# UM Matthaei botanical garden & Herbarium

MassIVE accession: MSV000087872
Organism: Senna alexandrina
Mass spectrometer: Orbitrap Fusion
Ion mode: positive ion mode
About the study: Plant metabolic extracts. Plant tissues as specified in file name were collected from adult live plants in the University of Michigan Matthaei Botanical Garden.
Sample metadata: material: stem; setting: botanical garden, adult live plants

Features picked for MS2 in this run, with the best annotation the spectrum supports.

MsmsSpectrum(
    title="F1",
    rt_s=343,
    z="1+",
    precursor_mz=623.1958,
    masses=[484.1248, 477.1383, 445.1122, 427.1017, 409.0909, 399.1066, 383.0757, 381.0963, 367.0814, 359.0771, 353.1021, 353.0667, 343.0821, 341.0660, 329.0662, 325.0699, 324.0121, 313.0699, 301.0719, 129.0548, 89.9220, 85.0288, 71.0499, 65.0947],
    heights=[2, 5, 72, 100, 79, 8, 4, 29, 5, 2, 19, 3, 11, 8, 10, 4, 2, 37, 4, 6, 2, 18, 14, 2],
    ann=["", "C23H25O11+", "C22H21O10+", "C22H19O9+", "", "", "C20H15O8+", "C21H17O7+", "C20H15O7+", "", "C20H17O6+", "", "C18H15O7+", "C18H13O7+", "C17H13O7+", "", "", "", "C16H13O6+", "C6H9O3+", "", "C4H5O2+", "C4H7O+", ""]
)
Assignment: C29H35O15+; most likely C29H34O15 as [M+H]+. No structure assigned.

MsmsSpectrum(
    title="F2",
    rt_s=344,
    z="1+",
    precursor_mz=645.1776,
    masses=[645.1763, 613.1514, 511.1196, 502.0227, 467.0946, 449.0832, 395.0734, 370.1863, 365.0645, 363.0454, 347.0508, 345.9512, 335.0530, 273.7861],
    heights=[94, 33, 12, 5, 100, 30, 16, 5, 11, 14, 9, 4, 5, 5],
    ann=["C29H34NaO15+ precursor", "", "", "", "C22H20NaO10+", "", "C19H16NaO8+", "", "C18H14NaO7+", "", "", "", "C17H12NaO6+", ""]
)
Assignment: C29H34NaO15+; most likely C29H34O15 as [M+Na]+. No structure assigned. Class: Flavonoids.

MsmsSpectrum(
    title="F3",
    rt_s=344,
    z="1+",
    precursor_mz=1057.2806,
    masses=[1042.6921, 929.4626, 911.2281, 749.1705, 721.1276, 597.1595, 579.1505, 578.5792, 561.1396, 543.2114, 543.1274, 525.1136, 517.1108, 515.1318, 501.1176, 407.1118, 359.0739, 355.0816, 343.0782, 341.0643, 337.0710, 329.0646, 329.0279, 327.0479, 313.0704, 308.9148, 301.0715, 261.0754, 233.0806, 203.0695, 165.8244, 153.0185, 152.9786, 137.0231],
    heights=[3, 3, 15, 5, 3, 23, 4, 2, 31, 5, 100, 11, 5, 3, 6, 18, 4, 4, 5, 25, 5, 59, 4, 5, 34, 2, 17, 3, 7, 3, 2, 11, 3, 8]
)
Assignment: No confident match or formula.

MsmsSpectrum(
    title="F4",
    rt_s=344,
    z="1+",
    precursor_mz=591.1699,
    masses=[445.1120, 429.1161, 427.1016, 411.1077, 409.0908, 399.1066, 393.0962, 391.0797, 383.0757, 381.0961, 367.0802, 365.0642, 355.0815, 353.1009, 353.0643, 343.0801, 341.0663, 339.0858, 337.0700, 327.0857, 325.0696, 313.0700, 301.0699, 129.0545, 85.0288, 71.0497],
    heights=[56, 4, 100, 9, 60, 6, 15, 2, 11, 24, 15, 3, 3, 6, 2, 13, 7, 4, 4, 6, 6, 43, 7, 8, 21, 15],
    ann=["", "", "C22H19O9+", "C22H19O8+", "", "", "C22H17O7+", "", "C20H15O8+", "", "", "", "", "", "", "", "C18H13O7+", "C19H15O6+", "C19H13O6+", "C18H15O6+", "", "C17H13O6+", "", "C6H9O3+", "C4H5O2+", "C4H7O+"]
)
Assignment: C28H31O14+; most likely C28H30O14 as [M+H]+. No structure assigned. Class: Flavonoids.
Structure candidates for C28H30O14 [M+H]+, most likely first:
COc1cc(-c2cc(=O)c3c(O)c(C4OC(C)C(O)C(=O)C4OC4OC(C)C(O)C(O)C4O)c(O)cc3o2)ccc1O (in silico), p=0.12
something else, p=0.88

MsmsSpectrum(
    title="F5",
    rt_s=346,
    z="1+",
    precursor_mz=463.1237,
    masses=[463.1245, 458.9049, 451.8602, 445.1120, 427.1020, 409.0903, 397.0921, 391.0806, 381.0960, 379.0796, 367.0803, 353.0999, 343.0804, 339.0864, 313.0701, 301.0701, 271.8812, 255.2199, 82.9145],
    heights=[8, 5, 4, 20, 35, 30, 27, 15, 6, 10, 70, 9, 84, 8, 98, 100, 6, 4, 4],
    ann=["C22H23O11+ precursor", "", "", "", "C22H19O9+", "", "C21H17O8+", "C22H15O7+", "", "", "", "", "", "C19H15O6+", "C17H13O6+", "C16H13O6+", "", "", ""]
)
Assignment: Composition C22H23O11+; not identified further.

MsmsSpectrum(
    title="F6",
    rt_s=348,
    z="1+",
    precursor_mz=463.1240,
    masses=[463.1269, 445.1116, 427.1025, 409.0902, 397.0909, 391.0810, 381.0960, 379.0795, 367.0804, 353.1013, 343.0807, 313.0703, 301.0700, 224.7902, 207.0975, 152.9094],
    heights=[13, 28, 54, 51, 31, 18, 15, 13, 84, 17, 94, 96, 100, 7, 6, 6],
    ann=["C22H23O11+ precursor", "", "C22H19O9+", "", "", "C22H15O7+", "", "", "", "", "C18H15O7+", "C17H13O6+", "C16H13O6+", "", "", ""]
)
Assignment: Composition C22H23O11+; not identified further. Class: Flavonoids.

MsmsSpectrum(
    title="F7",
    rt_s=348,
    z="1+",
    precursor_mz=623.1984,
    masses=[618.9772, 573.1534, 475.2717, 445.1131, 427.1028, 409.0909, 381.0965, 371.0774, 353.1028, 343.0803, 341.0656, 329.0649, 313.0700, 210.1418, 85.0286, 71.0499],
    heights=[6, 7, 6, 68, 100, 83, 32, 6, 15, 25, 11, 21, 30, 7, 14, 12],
    ann=["", "", "", "C22H21O10+", "C22H19O9+", "", "C21H17O7+", "C19H15O8+", "C20H17O6+", "", "C18H13O7+", "C17H13O7+", "C17H13O6+", "", "C4H5O2+", "C4H7O+"]
)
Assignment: C29H35O15+; most likely C29H34O15 as [M+H]+. No structure assigned. Class: Flavonoids.

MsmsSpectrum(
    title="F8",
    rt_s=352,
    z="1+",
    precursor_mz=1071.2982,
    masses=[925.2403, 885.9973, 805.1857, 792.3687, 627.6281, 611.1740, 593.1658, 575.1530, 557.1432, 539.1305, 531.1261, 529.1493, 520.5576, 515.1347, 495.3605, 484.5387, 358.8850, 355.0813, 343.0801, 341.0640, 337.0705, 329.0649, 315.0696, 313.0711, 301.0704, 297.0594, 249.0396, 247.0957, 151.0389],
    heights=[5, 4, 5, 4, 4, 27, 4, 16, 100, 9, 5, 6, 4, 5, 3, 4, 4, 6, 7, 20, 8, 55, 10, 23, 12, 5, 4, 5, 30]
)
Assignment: Unknown.

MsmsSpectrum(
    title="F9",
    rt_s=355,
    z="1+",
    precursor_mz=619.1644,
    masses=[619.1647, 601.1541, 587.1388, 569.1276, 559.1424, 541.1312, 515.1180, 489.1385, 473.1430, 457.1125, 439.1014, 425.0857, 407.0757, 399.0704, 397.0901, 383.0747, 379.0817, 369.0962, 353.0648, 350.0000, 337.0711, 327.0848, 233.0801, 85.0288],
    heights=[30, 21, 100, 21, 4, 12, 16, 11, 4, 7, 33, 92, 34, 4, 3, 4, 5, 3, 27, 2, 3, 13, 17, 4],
    ann=["C29H31O15+ precursor", "C29H29O14+", "C28H27O14+", "", "", "", "C25H23O12+", "C24H25O11+", "", "C23H21O10+", "", "", "C22H15O8+", "C20H15O9+", "", "", "C21H15O7+", "", "", "", "", "", "C13H13O4+", "C4H5O2+"]
)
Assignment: Composition C29H31O15+; not identified further.

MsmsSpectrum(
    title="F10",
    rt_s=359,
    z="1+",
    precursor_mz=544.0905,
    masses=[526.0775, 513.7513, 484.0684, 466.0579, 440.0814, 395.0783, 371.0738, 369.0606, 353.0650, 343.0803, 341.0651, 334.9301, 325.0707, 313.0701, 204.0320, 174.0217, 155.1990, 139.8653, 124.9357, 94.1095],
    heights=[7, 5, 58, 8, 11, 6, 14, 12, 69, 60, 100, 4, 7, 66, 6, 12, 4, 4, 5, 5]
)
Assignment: No annotation.

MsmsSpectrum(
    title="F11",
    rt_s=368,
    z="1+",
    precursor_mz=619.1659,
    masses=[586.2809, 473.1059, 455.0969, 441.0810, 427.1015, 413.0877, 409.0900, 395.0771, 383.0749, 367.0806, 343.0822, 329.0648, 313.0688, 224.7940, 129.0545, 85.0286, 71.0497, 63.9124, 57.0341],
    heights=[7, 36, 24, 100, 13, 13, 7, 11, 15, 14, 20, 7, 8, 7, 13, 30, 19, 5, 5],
    ann=["", "", "C23H19O10+", "C22H17O10+", "", "C21H17O9+", "", "C21H15O8+", "", "C20H15O7+", "C18H15O7+", "", "", "", "C6H9O3+", "C4H5O2+", "C4H7O+", "", "C3H5O+"]
)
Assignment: C29H31O15+; most likely C29H30O15 as [M+H]+. No structure assigned. Class: Naphthacenes.

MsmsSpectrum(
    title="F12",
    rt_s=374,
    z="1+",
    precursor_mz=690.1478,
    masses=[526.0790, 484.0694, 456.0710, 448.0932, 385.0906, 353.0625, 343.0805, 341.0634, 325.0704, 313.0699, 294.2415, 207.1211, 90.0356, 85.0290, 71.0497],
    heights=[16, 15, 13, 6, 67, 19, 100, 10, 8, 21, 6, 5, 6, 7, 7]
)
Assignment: Not annotated.

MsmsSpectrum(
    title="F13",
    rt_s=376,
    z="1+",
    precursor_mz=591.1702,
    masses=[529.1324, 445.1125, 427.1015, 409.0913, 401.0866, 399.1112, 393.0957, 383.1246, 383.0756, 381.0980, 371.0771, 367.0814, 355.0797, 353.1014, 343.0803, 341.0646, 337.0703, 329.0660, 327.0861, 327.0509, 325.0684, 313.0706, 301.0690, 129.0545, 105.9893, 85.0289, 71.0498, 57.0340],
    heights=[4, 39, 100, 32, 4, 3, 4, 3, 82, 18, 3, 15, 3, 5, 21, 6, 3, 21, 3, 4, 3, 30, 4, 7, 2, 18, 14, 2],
    ann=["", "C22H21O10+", "C22H19O9+", "C22H17O8+", "C20H17O9+", "", "", "", "C20H15O8+", "C21H17O7+", "C19H15O8+", "", "", "C20H17O6+", "", "", "C19H13O6+", "C17H13O7+", "C18H15O6+", "C17H11O7+", "", "C17H13O6+", "", "C6H9O3+", "", "C4H5O2+", "C4H7O+", "C3H5O+"]
)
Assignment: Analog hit: a known compound | CC1OC(c2c(O)cc3oc(-c4ccc(O)cc4)cc(=O)c3c2O)C(OC2OC(C)C(O)C(O)C2O)C(O)C1=O | [M+H]+ | delta +30.0106 | +CH2O. So [M+H]+ of C28H30O14. The scaffold is a hypothesis.

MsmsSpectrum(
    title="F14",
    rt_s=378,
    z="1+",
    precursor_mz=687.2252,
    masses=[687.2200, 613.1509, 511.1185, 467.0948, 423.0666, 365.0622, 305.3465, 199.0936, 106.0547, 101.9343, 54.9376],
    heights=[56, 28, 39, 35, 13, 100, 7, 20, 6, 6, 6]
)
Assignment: No annotation.

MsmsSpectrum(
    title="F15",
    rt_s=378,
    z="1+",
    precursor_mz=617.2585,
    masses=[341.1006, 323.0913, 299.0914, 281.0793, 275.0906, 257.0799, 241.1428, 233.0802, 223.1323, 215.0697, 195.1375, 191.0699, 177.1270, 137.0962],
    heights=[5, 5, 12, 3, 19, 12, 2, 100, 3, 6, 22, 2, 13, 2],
    ann=["", "C19H15O5+", "C17H15O5+", "", "", "", "", "C13H13O4+", "", "C13H11O3+", "C12H19O2+", "", "C12H17O+", ""]
)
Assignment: Composition C32H41O12+; not identified further.

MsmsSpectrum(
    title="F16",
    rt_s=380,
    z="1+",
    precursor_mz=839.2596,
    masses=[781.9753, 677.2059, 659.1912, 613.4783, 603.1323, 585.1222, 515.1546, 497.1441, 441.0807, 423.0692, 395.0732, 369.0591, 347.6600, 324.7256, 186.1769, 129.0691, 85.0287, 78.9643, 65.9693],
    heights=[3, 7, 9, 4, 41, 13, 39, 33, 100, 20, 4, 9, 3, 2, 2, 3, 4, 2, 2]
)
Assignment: Not annotated.

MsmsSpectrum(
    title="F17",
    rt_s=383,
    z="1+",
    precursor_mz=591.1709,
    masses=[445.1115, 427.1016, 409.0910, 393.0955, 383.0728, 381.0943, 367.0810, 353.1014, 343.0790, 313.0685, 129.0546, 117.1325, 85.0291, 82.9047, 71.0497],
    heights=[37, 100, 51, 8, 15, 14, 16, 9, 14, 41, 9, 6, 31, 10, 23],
    ann=["", "C22H19O9+", "C22H17O8+", "", "", "", "C20H15O7+", "C20H17O6+", "", "", "C6H9O3+", "", "C4H5O2+", "", "C4H7O+"]
)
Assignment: C28H31O14+; most likely C28H30O14 as [M+H]+. No structure assigned. Class: Flavonoids.
Structure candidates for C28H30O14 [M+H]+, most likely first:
COc1cc(-c2cc(=O)c3c(O)c(C4OC(C)C(O)C(=O)C4OC4OC(C)C(O)C(O)C4O)c(O)cc3o2)ccc1O (in silico), p=0.12
something else, p=0.88

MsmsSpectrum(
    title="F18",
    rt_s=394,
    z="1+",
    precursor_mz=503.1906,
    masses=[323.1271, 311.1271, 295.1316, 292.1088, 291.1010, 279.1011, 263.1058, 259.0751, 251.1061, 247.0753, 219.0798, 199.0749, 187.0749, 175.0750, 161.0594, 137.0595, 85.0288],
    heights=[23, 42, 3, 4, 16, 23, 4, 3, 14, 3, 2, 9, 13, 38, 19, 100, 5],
    ann=["", "", "", "", "C19H15O3+", "C18H15O3+", "", "", "C17H15O2+", "", "", "C13H11O2+", "C12H11O2+", "C11H11O2+", "C10H9O2+", "C8H9O2+", "C4H5O2+"]
)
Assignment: Composition C26H31O10+; not identified further.
